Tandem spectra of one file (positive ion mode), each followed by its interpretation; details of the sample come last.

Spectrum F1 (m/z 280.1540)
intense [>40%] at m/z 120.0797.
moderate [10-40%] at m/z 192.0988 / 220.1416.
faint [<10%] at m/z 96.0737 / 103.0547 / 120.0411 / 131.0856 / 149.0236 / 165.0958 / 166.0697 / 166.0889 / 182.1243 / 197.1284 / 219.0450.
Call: The ion is C15H22NO4+. Class: Carboxylic acids and derivatives. RT 4.4 min.
Peak assignments: 149.0236 = C8H5O3+; 131.0856 = C10H11+; 120.0797 = C8H10N+

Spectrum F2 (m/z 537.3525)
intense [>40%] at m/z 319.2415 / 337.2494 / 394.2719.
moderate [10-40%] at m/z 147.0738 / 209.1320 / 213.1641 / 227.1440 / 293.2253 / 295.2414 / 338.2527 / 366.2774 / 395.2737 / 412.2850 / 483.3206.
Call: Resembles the [M+H]+ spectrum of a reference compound (CC(CCC(=O)NCC(=O)NCC(=O)O)C1CCC2C3C(O)CC4CC(O)CCC4(C)C3CC(O)C12C, m/z 523.3378); the precursor differs by +CH2. Ion C29H49N2O7+, neutral C29H48N2O7. Most simply one more CH2 (methylated form or homolog), position undetermined. The formula is firmer than the structure. RT 4.5 min.
Peak assignments: 483.3206 = C29H43N2O4+ (loss of 3 H2O); 412.2850 = C26H38NO3+; 394.2719 = C26H36NO2+; 337.2494 = C19H33N2O3+; 295.2414 = C22H31+; 293.2253 = C22H29+; 227.1440 = C16H19O+; 213.1641 = C16H21+; 209.1320 = C16H17+

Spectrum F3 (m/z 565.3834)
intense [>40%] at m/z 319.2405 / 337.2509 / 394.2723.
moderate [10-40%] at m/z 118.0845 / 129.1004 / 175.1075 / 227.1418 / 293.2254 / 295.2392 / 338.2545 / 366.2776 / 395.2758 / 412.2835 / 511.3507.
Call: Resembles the [M+H]+ spectrum of a known compound (CC(CCC(=O)NCC(=O)NCC(=O)O)C1CCC2C3C(O)CC4CC(O)CCC4(C)C3CC(O)C12C, m/z 523.3378); the precursor differs by +C3H6. Ion C31H53N2O7+, neutral C31H52N2O7. RT 4.8 min.
Peak assignments: 511.3507 = C31H47N2O4+ (loss of 3 H2O); 337.2509 = C19H33N2O3+; 293.2254 = C22H29+; 227.1418 = C16H19O+; 175.1075 = C7H15N2O3+

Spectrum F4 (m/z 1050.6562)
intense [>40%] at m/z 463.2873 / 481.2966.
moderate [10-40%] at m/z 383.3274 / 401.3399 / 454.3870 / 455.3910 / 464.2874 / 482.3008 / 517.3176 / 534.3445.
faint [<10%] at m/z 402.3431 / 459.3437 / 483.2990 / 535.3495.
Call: Ion C54H100NO14S2+, likely [2M+NH4]+ of C27H48O7S; structure open. Class: Steroids and steroid derivatives. This ion alone may not settle the call. RT 5.4 min.
Peak assignments: 454.3870 = C27H52NO4+; 383.3274 = C27H43O+

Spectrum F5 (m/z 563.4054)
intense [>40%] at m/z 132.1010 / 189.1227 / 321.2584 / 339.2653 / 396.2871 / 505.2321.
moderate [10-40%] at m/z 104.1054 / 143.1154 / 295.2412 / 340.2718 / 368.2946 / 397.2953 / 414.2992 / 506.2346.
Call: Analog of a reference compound (CC(CCC(=O)NCC(=O)NCC(=O)O)C1CCC2C3CCC4CC(O)CCC4(C)C3CC(O)C12C); mass difference +56.0626, +C4H8. Ion C32H55N2O6+, neutral C32H54N2O6. Treat the relationship as a lead only. RT 5.6 min.
Peak assignments: 414.2992 = C26H40NO3+; 397.2953 = C23H41O5+; 368.2946 = C25H38NO+; 321.2584 = C17H37O5+; 295.2412 = C22H31+; 189.1227 = C8H17N2O3+

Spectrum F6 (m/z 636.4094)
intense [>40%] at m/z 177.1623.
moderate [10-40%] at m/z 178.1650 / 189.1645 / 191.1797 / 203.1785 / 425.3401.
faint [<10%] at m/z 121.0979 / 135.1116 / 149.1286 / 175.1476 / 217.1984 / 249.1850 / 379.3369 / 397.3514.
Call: Ion C35H58NO9+, likely [M+NH4]+ of C35H54O9; structure open. RT 5.6 min.
Peak assignments: 425.3401 = C29H45O2+; 379.3369 = C28H43+; 249.1850 = C16H25O2+; 203.1785 = C15H23+; 191.1797 = C14H23+; 189.1645 = C14H21+; 177.1623 = C13H21+; 175.1476 = C13H19+

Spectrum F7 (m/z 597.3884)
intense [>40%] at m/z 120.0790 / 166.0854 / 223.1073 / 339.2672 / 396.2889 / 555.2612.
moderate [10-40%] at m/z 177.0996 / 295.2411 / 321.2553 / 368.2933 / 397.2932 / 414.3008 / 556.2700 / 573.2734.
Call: Ion C35H53N2O6+, likely [M+H]+ of C35H52N2O6; structure open. Class: Steroids and steroid derivatives. RT 5.6 min.
Structure candidates for C35H52N2O6 [M+H]+, most likely first: CC(CCC(=O)NCC(=O)NC(Cc1ccccc1)C(=O)O)C1CCC2C3CCC4CC(O)CCC4(C)C3CC(O)C12C (in silico) 0.16; CC(CCC(=O)NCC(=O)NC(Cc1ccccc1)C(=O)O)C1CCC2C3C(O)CC4CC(O)CCC4(C)C3CCC12C (in silico) 0.04; other 0.80
Peak assignments: 414.3008 = C26H40NO3+; 396.2889 = C26H38NO2+; 368.2933 = C25H38NO+; 339.2672 = C24H35O+; 295.2411 = C22H31+; 223.1073 = C11H15N2O3+; 177.0996 = C10H13N2O+; 166.0854 = C9H12NO2+; 120.0790 = C8H10N+

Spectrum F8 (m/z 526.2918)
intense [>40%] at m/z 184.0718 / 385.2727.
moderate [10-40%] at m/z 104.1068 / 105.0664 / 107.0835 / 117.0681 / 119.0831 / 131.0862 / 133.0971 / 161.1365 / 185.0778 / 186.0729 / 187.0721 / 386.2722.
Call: The ion is C27H45NO7P+. Class: Glycerophospholipids. RT 5.7 min.
Peak assignments: 385.2727 = C25H37O3+; 187.0721 = C5H16O5P+; 184.0718 = C5H15NO4P+; 131.0862 = C10H11+; 117.0681 = C9H9+; 107.0835 = C8H11+; 104.1068 = C5H14NO+

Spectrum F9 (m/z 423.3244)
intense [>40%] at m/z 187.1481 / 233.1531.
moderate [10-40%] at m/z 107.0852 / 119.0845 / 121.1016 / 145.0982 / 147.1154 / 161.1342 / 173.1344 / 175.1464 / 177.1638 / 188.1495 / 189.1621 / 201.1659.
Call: The ion is C29H43O2+. RT 6.2 min.
Peak assignments: 233.1531 = C15H21O2+; 189.1621 = C14H21+; 187.1481 = C14H19+; 177.1638 = C13H21+; 175.1464 = C13H19+; 147.1154 = C11H15+; 121.1016 = C9H13+; 119.0845 = C9H11+; 107.0852 = C8H11+

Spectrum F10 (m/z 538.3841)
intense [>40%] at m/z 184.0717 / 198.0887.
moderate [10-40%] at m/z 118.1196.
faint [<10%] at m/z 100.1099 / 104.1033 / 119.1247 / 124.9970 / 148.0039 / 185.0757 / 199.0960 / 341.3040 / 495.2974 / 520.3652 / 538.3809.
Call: Ion C27H57NO7P+, likely [M+H]+ of C27H56NO7P; structure open. Class: Glycerophospholipids. RT 6.5 min.
Peak assignments: 538.3809 = C27H57NO7P+ (precursor); 341.3040 = C21H41O3+; 199.0960 = C10H15O4+; 184.0717 = C5H15NO4P+

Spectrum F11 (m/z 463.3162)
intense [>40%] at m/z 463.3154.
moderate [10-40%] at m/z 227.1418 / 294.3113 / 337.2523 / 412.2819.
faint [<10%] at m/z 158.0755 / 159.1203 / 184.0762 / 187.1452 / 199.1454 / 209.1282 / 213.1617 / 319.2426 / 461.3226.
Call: The ion is C29H44NaO3+. This ion alone may not settle the call. RT 6.9 min.
Peak assignments: 463.3154 = C29H44NaO3+ (precursor); 319.2426 = C24H31+

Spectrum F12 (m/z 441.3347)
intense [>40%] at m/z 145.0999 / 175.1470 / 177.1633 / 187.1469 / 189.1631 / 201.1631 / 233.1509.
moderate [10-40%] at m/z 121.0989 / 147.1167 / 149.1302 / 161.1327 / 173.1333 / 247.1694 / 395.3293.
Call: The ion is C29H45O3+. RT 6.9 min.
Peak assignments: 395.3293 = C28H43O+ (loss of CH2O2); 247.1694 = C16H23O2+; 233.1509 = C15H21O2+; 201.1631 = C15H21+; 189.1631 = C14H21+; 187.1469 = C14H19+; 177.1633 = C13H21+; 175.1470 = C13H19+; 173.1333 = C13H17+; 161.1327 = C12H17+; 149.1302 = C11H17+; 147.1167 = C11H15+; 145.0999 = C11H13+; 121.0989 = C9H13+

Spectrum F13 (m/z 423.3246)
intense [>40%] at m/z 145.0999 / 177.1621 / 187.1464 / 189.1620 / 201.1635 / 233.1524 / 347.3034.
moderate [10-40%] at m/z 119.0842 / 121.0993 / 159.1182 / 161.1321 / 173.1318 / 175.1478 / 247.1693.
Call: The ion is C29H43O2+. RT 6.9 min.
Peak assignments: 247.1693 = C16H23O2+; 233.1524 = C15H21O2+; 201.1635 = C15H21+; 189.1620 = C14H21+; 187.1464 = C14H19+; 177.1621 = C13H21+; 175.1478 = C13H19+; 173.1318 = C13H17+; 161.1321 = C12H17+; 145.0999 = C11H13+; 121.0993 = C9H13+; 119.0842 = C9H11+

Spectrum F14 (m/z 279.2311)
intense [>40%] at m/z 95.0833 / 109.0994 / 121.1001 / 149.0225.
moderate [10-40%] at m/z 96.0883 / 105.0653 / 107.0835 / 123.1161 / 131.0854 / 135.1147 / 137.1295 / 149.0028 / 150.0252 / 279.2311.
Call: The ion is C18H31O2+. RT 7.0 min.
Peak assignments: 279.2311 = C18H31O2+ (precursor); 135.1147 = C10H15+; 131.0854 = C10H11+; 123.1161 = C9H15+; 121.1001 = C9H13+; 109.0994 = C8H13+; 107.0835 = C8H11+; 95.0833 = C7H11+

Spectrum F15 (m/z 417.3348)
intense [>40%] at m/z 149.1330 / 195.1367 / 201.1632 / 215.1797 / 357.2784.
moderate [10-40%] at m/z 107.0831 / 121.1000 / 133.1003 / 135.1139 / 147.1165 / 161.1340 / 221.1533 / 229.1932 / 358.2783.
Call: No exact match. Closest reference: Deoxycholic acid, CC(CCC(=O)O)C1CCC2C3CCC4CC(O)CCC4(C)C3CC(O)C12C ([M+H-H2O]+ 375.2894), shifted by +42.0470 (+C3H6). That gives C27H45O3+. RT 7.1 min.
Peak assignments: 357.2784 = C24H37O2+ (loss of C3H8O); 229.1932 = C17H25+; 221.1533 = C14H21O2+; 215.1797 = C16H23+; 201.1632 = C15H21+; 195.1367 = C12H19O2+; 149.1330 = C11H17+; 147.1165 = C11H15+; 133.1003 = C10H13+; 121.1000 = C9H13+

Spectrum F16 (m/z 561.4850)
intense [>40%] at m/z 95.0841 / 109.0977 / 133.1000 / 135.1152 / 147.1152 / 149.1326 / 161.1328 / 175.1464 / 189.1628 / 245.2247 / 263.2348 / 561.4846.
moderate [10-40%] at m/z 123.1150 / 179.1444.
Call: The ion is C36H65O4+. Class: Fatty Acyls. RT 7.3 min.
Peak assignments: 561.4846 = C36H65O4+ (precursor); 263.2348 = C18H31O+; 245.2247 = C18H29+; 189.1628 = C14H21+; 175.1464 = C13H19+; 161.1328 = C12H17+; 149.1326 = C11H17+; 147.1152 = C11H15+; 135.1152 = C10H15+; 133.1000 = C10H13+; 123.1150 = C9H15+; 95.0841 = C7H11+

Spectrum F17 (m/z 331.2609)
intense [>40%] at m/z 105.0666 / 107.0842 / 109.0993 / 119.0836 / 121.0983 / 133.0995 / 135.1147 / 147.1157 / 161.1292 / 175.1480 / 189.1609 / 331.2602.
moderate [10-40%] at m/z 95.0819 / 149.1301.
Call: The ion is C22H35O2+. RT 7.4 min.
Peak assignments: 331.2602 = C22H35O2+ (precursor); 189.1609 = C14H21+; 175.1480 = C13H19+; 149.1301 = C11H17+; 147.1157 = C11H15+; 135.1147 = C10H15+; 133.0995 = C10H13+; 119.0836 = C9H11+; 109.0993 = C8H13+; 107.0842 = C8H11+

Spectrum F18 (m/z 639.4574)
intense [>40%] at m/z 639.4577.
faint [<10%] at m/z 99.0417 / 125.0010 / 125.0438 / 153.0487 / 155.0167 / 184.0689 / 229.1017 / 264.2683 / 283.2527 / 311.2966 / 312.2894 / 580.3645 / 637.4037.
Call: Unknown. RT 8.2 min.

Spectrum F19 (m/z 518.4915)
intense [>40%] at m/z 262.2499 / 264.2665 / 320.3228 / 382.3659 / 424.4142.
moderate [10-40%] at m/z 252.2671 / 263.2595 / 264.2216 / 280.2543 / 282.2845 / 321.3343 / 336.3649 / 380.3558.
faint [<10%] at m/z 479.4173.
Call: [M+H-H2O]+ of Cer 34:2;O2, C34H65NO3 (rule-based lipid annotation). RT 9.1 min.
Peak assignments: 424.4142 = C27H54NO2+ (loss of C7H10); 382.3659 = C24H48NO2+; 264.2665 = C18H34N+; 262.2499 = C18H32N+; 252.2671 = C17H34N+

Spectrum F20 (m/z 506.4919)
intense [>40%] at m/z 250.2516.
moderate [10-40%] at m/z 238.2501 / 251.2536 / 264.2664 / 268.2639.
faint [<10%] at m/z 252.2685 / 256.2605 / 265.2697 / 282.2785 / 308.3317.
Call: Ion C33H64NO2+, likely [M+H-H2O]+ of C33H65NO3; structure open. Class: Sphingolipids. RT 9.2 min.
Peak assignments: 308.3317 = C21H42N+; 268.2639 = C17H34NO+; 264.2664 = C18H34N+; 250.2516 = C17H32N+; 238.2501 = C16H32N+

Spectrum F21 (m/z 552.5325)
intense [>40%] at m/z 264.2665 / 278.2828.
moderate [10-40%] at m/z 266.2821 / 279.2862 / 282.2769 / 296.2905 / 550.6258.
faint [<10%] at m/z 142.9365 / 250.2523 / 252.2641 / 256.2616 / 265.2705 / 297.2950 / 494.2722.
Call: [M+H]+ of Cer 35:1;O2, C35H69NO3 (rule-based lipid annotation). Only the total of carbons and double bonds is known. RT 9.6 min.
Peak assignments: 296.2905 = C19H38NO+; 282.2769 = C18H36NO+; 278.2828 = C19H36N+; 266.2821 = C18H36N+; 264.2665 = C18H34N+; 256.2616 = C16H34NO+; 250.2523 = C17H32N+

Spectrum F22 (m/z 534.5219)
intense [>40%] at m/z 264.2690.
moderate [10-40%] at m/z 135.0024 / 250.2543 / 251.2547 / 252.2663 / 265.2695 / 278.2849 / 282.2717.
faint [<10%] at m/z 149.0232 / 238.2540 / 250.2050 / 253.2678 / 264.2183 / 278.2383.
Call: Level 3: Cer 18:1;O2/17:0 | C35H69NO3 | [M+H-H2O]+. Double-bond positions are not determined. RT 9.7 min.
Peak assignments: 278.2849 = C19H36N+; 264.2690 = C18H34N+; 252.2663 = C17H34N+; 250.2543 = C17H32N+; 238.2540 = C16H32N+

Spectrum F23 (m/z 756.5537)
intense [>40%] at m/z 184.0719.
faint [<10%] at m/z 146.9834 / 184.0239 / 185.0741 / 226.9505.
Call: Ion C42H79NO8P+, likely [M+H]+ of C42H78NO8P; structure open. Class: Glycerophospholipids. RT 10.2 min.
Peak assignments: 184.0719 = C5H15NO4P+; 184.0239 = C7H6NO5+

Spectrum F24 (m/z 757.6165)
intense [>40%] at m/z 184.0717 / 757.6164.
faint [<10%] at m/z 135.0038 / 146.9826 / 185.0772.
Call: Ion C43H86N2O6P+, likely [M+H]+ of C43H85N2O6P; structure open. Class: Sphingolipids. RT 10.2 min.
Peak assignments: 757.6164 = C43H86N2O6P+ (precursor); 184.0717 = C5H15NO4P+

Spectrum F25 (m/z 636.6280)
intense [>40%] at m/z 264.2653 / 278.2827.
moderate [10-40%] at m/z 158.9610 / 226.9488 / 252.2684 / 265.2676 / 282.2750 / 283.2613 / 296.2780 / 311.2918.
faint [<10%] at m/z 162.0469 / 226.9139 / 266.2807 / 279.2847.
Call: Cer 41:1;O2, C41H81NO3, [M+H]+; ceramide by its class-specific fragments. Sum composition; the individual chains are not resolved. RT 12.0 min.
Peak assignments: 311.2918 = C20H39O2+; 283.2613 = C18H35O2+; 282.2750 = C18H36NO+; 278.2827 = C19H36N+; 266.2807 = C18H36N+; 264.2653 = C18H34N+; 252.2684 = C17H34N+

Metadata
Source given for the study: animalia
Mass spectrometer: maXis
Preparation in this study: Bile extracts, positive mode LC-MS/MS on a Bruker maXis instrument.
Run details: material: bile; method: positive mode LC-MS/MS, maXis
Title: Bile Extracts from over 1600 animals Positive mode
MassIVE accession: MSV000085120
